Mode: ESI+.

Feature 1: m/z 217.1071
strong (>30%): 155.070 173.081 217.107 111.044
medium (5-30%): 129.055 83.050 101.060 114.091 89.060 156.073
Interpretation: The ion is C10H17O5+. Retention 2.0 min.
Peak assignments: 83.050 C5H7O+; 89.060 C4H9O2+; 101.060 C5H9O2+; 111.044 C6H7O2+; 129.055 C6H9O3+; 173.081 C8H13O4+; 217.107 C10H17O5+ precursor

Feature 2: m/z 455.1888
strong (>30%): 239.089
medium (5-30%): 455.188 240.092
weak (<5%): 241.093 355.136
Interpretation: The ion is C20H32NaO10+. Class: Carboxylic acids and derivatives. Another ion of the same compound would help confirm this. Retention 2.9 min.
Peak assignments: 239.089 C10H16NaO5+; 455.188 C20H32NaO10+ precursor

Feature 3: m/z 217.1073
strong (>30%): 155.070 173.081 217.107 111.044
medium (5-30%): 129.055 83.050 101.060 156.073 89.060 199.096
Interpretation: The ion is C10H17O5+. Retention 2.3 min.
Peak assignments: 83.050 C5H7O+; 89.060 C4H9O2+; 101.060 C5H9O2+; 111.044 C6H7O2+; 129.055 C6H9O3+; 173.081 C8H13O4+; 199.096 C10H15O4+; 217.107 C10H17O5+ precursor

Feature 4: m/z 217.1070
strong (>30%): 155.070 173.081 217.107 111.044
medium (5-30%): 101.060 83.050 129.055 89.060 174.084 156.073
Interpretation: The ion is C10H17O5+. Retention 2.9 min.
Peak assignments: 83.050 C5H7O+; 89.060 C4H9O2+; 101.060 C5H9O2+; 111.044 C6H7O2+; 129.055 C6H9O3+; 173.081 C8H13O4+; 217.107 C10H17O5+ precursor

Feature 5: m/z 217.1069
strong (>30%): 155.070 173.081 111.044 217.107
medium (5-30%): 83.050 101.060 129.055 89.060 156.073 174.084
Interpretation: The ion is C10H17O5+. Retention 2.5 min.
Peak assignments: 83.050 C5H7O+; 89.060 C4H9O2+; 101.060 C5H9O2+; 111.044 C6H7O2+; 129.055 C6H9O3+; 173.081 C8H13O4+; 217.107 C10H17O5+ precursor

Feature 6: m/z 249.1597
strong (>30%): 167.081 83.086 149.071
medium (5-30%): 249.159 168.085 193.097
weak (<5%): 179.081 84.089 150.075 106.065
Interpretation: C14H21N2O2+; most likely C14H20N2O2 as [M+H]+. No structure assigned. Class: Benzene and substituted derivatives. Retention 2.0 min.
Peak assignments: 83.086 C6H11+; 149.071 C8H9N2O+; 167.081 C8H11N2O2+; 193.097 C10H13N2O2+; 249.159 C14H21N2O2+ precursor

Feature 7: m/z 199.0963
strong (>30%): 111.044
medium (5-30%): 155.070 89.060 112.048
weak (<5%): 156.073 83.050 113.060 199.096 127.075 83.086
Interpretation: The ion is C10H15O4+. Retention 2.4 min.
Peak assignments: 89.060 C4H9O2+; 111.044 C6H7O2+; 199.096 C10H15O4+ precursor

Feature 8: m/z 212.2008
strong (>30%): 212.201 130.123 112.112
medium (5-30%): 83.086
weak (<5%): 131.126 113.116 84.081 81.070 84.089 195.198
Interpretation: C13H26NO+; most likely C13H25NO as [M+H]+. No structure assigned. Retention 2.8 min.
Ranked candidates for C13H25NO [M+H]+: 9% N-cyclohexyl-N-methylcyclohexanamine oxide, C[N+]([O-])(C1CCCCC1)C1CCCCC1 (in silico); 7% 2-[cyclohexyl(methyl)amino]cyclohexan-1-ol, CN(C1CCCCC1)C1CCCCC1O; 84% not listed
Peak assignments: 83.086 C6H11+; 112.112 C7H14N+; 130.123 C7H16NO+; 212.201 C13H26NO+ precursor

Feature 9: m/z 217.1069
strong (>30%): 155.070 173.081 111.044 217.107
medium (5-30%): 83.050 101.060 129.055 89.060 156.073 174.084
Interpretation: The ion is C10H17O5+. Retention 2.8 min.
Peak assignments: 83.050 C5H7O+; 89.060 C4H9O2+; 101.060 C5H9O2+; 111.044 C6H7O2+; 129.055 C6H9O3+; 173.081 C8H13O4+; 217.107 C10H17O5+ precursor

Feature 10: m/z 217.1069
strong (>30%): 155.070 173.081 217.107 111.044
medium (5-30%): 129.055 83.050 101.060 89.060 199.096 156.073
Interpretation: The ion is C10H17O5+. Retention 3.0 min.
Peak assignments: 83.050 C5H7O+; 89.060 C4H9O2+; 101.060 C5H9O2+; 111.044 C6H7O2+; 129.055 C6H9O3+; 173.081 C8H13O4+; 199.096 C10H15O4+; 217.107 C10H17O5+ precursor

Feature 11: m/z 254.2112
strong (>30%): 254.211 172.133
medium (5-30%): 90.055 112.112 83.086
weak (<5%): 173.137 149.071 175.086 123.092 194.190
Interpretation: The ion is C15H28NO2+. Retention 2.8 min.
Peak assignments: 83.086 C6H11+; 90.055 C3H8NO2+; 112.112 C7H14N+; 172.133 C9H18NO2+; 254.211 C15H28NO2+ precursor

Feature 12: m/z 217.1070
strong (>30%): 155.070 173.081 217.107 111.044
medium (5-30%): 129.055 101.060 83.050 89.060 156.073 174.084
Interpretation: The ion is C10H17O5+. Possibly formed in the source. Retention 3.1 min.
Peak assignments: 83.050 C5H7O+; 89.060 C4H9O2+; 101.060 C5H9O2+; 111.044 C6H7O2+; 129.055 C6H9O3+; 173.081 C8H13O4+; 217.107 C10H17O5+ precursor

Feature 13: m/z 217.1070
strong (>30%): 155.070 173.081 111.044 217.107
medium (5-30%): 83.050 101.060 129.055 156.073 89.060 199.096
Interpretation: The ion is C10H17O5+. Retention 2.4 min.
Peak assignments: 83.050 C5H7O+; 89.060 C4H9O2+; 101.060 C5H9O2+; 111.044 C6H7O2+; 129.055 C6H9O3+; 173.081 C8H13O4+; 199.096 C10H15O4+; 217.107 C10H17O5+ precursor

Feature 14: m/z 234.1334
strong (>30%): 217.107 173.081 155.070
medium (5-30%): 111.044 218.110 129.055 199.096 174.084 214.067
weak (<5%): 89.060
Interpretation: The ion is C10H20NO5+. Retention 2.6 min.
Peak assignments: 89.060 C4H9O2+; 111.044 C6H7O2+; 129.055 C6H9O3+; 173.081 C8H13O4+; 199.096 C10H15O4+; 217.107 C10H17O5+

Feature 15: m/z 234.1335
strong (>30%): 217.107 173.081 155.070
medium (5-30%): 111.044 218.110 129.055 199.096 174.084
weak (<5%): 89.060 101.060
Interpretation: The ion is C10H20NO5+. Retention 2.9 min.
Peak assignments: 89.060 C4H9O2+; 101.060 C5H9O2+; 111.044 C6H7O2+; 129.055 C6H9O3+; 173.081 C8H13O4+; 199.096 C10H15O4+; 217.107 C10H17O5+

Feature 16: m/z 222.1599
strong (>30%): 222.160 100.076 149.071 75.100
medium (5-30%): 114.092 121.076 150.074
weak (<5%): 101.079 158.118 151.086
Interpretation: C12H20N3O+; most likely C12H19N3O as [M+H]+. No structure assigned. Retention 2.0 min.
Ranked candidates for C12H19N3O [M+H]+: 12% 3-(3-amino-4-methylphenyl)-1,1-diethylurea, CCN(CC)C(=O)Nc1ccc(C)c(N)c1; 11% 3-(3-amino-2-methylphenyl)-1,1-diethylurea, CCN(CC)C(=O)Nc1cccc(N)c1C; 8% 3-(5-amino-2-methylphenyl)-1,1-diethylurea, CCN(CC)C(=O)Nc1cc(N)ccc1C; 69% not listed
Peak assignments: 100.076 C5H10NO+; 114.092 C6H12NO+; 121.076 C7H9N2+; 149.071 C8H9N2O+; 151.086 C8H11N2O+; 222.160 C12H20N3O+ precursor

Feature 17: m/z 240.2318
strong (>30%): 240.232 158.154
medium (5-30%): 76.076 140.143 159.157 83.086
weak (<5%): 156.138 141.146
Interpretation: The ion is C15H30NO+. Class: Organonitrogen compounds. Retention 2.4 min.
Peak assignments: 76.076 C3H10NO+; 83.086 C6H11+; 140.143 C9H18N+; 158.154 C9H20NO+; 240.232 C15H30NO+ precursor

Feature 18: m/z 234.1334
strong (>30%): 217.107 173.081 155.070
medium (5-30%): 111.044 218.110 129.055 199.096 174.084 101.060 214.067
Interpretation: The ion is C10H20NO5+. Retention 2.7 min.
Peak assignments: 101.060 C5H9O2+; 111.044 C6H7O2+; 129.055 C6H9O3+; 173.081 C8H13O4+; 199.096 C10H15O4+; 217.107 C10H17O5+

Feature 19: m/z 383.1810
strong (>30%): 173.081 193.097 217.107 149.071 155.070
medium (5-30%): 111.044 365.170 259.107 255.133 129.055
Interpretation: C18H27N2O7+; most likely C18H26N2O7 as [M+H]+. No structure assigned. Class: Benzene and substituted derivatives. Retention 2.7 min.
Peak assignments: 111.044 C6H7O2+; 129.055 C6H9O3+; 149.071 C8H9N2O+; 173.081 C8H13O4+; 193.097 C10H13N2O2+; 217.107 C10H17O5+

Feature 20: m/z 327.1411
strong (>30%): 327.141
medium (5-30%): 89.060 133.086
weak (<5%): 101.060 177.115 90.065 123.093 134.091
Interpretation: C14H24NaO7+; most likely C14H24O7 as [M+Na]+. No structure assigned. Another ion of the same compound would help confirm this. Retention 3.0 min.
Peak assignments: 89.060 C4H9O2+; 101.060 C5H9O2+; 133.086 C6H13O3+; 327.141 C14H24NaO7+ precursor

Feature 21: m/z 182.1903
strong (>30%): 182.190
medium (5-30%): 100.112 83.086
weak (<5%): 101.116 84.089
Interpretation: The ion is C12H24N+. Retention 2.5 min.
Peak assignments: 83.086 C6H11+; 100.112 C6H14N+; 182.190 C12H24N+ precursor

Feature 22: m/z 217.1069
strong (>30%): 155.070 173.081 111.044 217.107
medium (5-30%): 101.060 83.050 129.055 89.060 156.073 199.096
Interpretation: The ion is C10H17O5+. Possibly formed in the source. Retention 2.6 min.
Peak assignments: 83.050 C5H7O+; 89.060 C4H9O2+; 101.060 C5H9O2+; 111.044 C6H7O2+; 129.055 C6H9O3+; 173.081 C8H13O4+; 199.096 C10H15O4+; 217.107 C10H17O5+ precursor

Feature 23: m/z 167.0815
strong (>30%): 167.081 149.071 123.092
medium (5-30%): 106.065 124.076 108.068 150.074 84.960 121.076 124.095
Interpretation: The ion is C8H11N2O2+. Retention 2.2 min.
Peak assignments: 106.065 C7H8N+; 108.068 C6H8N2+•; 121.076 C7H9N2+; 123.092 C7H11N2+; 124.076 C7H10NO+; 149.071 C8H9N2O+; 167.081 C8H11N2O2+ precursor

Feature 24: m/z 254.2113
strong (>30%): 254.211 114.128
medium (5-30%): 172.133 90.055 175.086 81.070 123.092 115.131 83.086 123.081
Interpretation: The ion is C15H28NO2+. Retention 2.7 min.
Peak assignments: 81.070 C6H9+; 83.086 C6H11+; 90.055 C3H8NO2+; 114.128 C7H16N+; 123.081 C8H11O+; 172.133 C9H18NO2+; 254.211 C15H28NO2+ precursor

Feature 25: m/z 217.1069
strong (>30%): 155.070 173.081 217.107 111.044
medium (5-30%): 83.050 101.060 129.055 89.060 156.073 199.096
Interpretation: The ion is C10H17O5+. Possibly formed in the source. Retention 2.7 min.
Peak assignments: 83.050 C5H7O+; 89.060 C4H9O2+; 101.060 C5H9O2+; 111.044 C6H7O2+; 129.055 C6H9O3+; 173.081 C8H13O4+; 199.096 C10H15O4+; 217.107 C10H17O5+ precursor

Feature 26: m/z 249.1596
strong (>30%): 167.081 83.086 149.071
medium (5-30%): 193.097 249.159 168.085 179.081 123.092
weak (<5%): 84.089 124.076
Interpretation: C14H21N2O2+; most likely C14H20N2O2 as [M+H]+. No structure assigned. Class: Benzene and substituted derivatives. Retention 2.2 min.
Peak assignments: 83.086 C6H11+; 123.092 C7H11N2+; 149.071 C8H9N2O+; 167.081 C8H11N2O2+; 179.081 C9H11N2O2+; 193.097 C10H13N2O2+; 249.159 C14H21N2O2+ precursor

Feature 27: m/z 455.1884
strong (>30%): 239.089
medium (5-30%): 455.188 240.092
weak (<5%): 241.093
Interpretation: The ion is C20H32NaO10+. Class: Carboxylic acids and derivatives. Another ion of the same compound would help confirm this. Retention 2.8 min.
Peak assignments: 239.089 C10H16NaO5+; 455.188 C20H32NaO10+ precursor

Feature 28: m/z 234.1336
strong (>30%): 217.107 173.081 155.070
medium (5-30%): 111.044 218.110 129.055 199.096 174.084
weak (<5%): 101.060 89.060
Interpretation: The ion is C10H20NO5+. Retention 2.8 min.
Peak assignments: 89.060 C4H9O2+; 101.060 C5H9O2+; 111.044 C6H7O2+; 129.055 C6H9O3+; 173.081 C8H13O4+; 199.096 C10H15O4+; 217.107 C10H17O5+

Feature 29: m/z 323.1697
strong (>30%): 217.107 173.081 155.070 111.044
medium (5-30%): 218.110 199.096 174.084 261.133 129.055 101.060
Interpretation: The ion is C14H27O8+. Retention 2.4 min.
Peak assignments: 101.060 C5H9O2+; 111.044 C6H7O2+; 129.055 C6H9O3+; 173.081 C8H13O4+; 217.107 C10H17O5+

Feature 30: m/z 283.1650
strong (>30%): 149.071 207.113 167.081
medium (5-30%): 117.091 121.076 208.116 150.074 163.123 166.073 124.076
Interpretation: C14H23N2O4+; most likely C14H22N2O4 as [M+H]+. No structure assigned. Class: Benzene and substituted derivatives. Retention 2.2 min.
Peak assignments: 117.091 C6H13O2+; 121.076 C7H9N2+; 124.076 C7H10NO+; 149.071 C8H9N2O+; 163.123 C10H15N2+; 167.081 C8H11N2O2+; 207.113 C11H15N2O2+

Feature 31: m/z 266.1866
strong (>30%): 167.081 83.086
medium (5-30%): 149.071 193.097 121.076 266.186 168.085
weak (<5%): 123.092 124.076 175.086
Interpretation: The ion is C14H24N3O2+. Class: Benzene and substituted derivatives. Retention 2.4 min.
Peak assignments: 83.086 C6H11+; 121.076 C7H9N2+; 123.092 C7H11N2+; 149.071 C8H9N2O+; 167.081 C8H11N2O2+; 193.097 C10H13N2O2+; 266.186 C14H24N3O2+ precursor

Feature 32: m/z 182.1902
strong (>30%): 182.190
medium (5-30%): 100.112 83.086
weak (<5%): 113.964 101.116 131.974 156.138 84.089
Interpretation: The ion is C12H24N+. Class: Organonitrogen compounds. Retention 2.6 min.
Peak assignments: 83.086 C6H11+; 100.112 C6H14N+; 182.190 C12H24N+ precursor

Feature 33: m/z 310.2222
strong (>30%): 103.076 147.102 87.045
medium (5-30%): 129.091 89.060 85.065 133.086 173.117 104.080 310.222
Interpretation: C14H32NO6+; most likely C14H28O6 as [M+NH4]+. No structure assigned. Class: Organooxygen compounds. Retention 3.1 min.
Ranked candidates for C14H28O6 [M+NH4]+: 44% C=CCOCCOCCOCCOCCOCCOC; 56% not listed
Peak assignments: 85.065 C5H9O+; 87.045 C4H7O2+; 89.060 C4H9O2+; 103.076 C5H11O2+; 129.091 C7H13O2+; 133.086 C6H13O3+; 147.102 C7H15O3+; 310.222 C14H32NO6+ precursor

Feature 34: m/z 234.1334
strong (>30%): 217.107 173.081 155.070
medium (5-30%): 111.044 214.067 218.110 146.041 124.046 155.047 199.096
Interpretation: The ion is C10H20NO5+. Retention 2.4 min.
Peak assignments: 111.044 C6H7O2+; 173.081 C8H13O4+; 199.096 C10H15O4+; 217.107 C10H17O5+

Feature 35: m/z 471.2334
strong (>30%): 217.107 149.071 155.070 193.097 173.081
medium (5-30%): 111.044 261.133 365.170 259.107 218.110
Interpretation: C22H35N2O9+; most likely C22H34N2O9 as [M+H]+. No structure assigned. Retention 2.7 min.
Peak assignments: 111.044 C6H7O2+; 149.071 C8H9N2O+; 173.081 C8H13O4+; 193.097 C10H13N2O2+; 217.107 C10H17O5+

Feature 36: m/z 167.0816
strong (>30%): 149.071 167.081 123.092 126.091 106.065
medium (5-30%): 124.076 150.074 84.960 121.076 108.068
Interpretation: C8H11N2O2+; most likely C8H10N2O2 as [M+H]+. No structure assigned. Retention 2.0 min.
Peak assignments: 106.065 C7H8N+; 121.076 C7H9N2+; 123.092 C7H11N2+; 124.076 C7H10NO+; 149.071 C8H9N2O+; 167.081 C8H11N2O2+ precursor

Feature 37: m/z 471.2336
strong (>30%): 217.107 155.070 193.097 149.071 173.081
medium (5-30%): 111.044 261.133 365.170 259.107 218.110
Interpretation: C22H35N2O9+; most likely C22H34N2O9 as [M+H]+. No structure assigned. Retention 2.9 min.
Peak assignments: 111.044 C6H7O2+; 149.071 C8H9N2O+; 173.081 C8H13O4+; 193.097 C10H13N2O2+; 217.107 C10H17O5+; 259.107 C14H15N2O3+; 261.133 C12H21O6+

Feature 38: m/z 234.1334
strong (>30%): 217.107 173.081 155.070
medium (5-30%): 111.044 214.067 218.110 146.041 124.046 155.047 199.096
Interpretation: The ion is C10H20NO5+. Retention 2.5 min.
Peak assignments: 111.044 C6H7O2+; 173.081 C8H13O4+; 199.096 C10H15O4+; 217.107 C10H17O5+

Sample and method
Source: Homo sapiens
Instrument: Q Exactive
Study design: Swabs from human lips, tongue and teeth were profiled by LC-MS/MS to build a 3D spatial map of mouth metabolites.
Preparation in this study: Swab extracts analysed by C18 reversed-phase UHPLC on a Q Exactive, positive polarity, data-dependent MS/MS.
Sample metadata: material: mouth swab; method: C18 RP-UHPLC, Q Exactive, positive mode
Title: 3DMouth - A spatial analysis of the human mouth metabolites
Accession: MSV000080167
